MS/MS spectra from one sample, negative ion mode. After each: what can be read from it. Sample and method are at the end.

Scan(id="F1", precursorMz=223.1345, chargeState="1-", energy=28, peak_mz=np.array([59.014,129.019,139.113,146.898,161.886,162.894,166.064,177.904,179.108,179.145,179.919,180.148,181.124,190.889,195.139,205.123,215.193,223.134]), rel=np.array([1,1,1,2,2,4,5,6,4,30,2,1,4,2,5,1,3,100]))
Ion formula C13H19O3-; adduct and structure open. (p = 1.00). tR 2.1 min.
Peak assignments: 223.134 C13H19O3- precursor; 205.123 C13H17O2-; 195.139 C12H19O2-; 181.124 C11H17O2-; 179.145 C12H19O-; 179.108 C11H15O2-; 166.064 C9H10O3-•; 59.014 C2H3O2-

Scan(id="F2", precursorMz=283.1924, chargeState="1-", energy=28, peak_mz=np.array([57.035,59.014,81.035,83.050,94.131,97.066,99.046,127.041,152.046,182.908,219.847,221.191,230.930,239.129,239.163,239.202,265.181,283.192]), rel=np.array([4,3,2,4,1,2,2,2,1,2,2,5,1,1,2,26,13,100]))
Ion formula C16H27O4-; adduct and structure open. (p = 1.00). tR 2.1 min.
Peak assignments: 283.192 C16H27O4- precursor; 265.181 C16H25O3-; 239.202 C15H27O2-; 239.129 C13H19O4-; 221.191 C15H25O-; 127.041 C6H7O3-; 99.046 C5H7O2-; 97.066 C6H9O-; 83.050 C5H7O-; 81.035 C5H5O-; 59.014 C2H3O2-; 57.035 C3H5O-

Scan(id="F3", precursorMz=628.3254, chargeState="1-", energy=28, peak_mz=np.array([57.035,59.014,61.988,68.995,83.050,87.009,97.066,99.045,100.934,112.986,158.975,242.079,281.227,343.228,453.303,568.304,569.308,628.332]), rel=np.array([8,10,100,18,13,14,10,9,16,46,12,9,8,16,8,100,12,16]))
Precursor ion composition C36H45F3NO5-; no structure assigned. tR 2.1 min.
Peak assignments: 628.332 C36H45F3NO5- precursor; 568.304 C34H41F3NO3-; 343.228 C22H31O3-; 281.227 C21H29-; 242.079 C15H10F2N-; 112.986 C2F3O2-; 99.045 C5H7O2-; 97.066 C6H9O-; 87.009 C3H3O3-; 83.050 C5H7O-; 59.014 C2H3O2-; 57.035 C3H5O-

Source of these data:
Sample origin: Mus musculus
MS platform: Thermo Q Exactive HF hybrid Orbitrap
Preparation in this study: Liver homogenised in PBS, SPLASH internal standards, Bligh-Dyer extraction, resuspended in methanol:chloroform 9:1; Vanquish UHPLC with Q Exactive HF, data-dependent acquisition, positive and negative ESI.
Medium: standard chow diet
Material: liver
Dataset: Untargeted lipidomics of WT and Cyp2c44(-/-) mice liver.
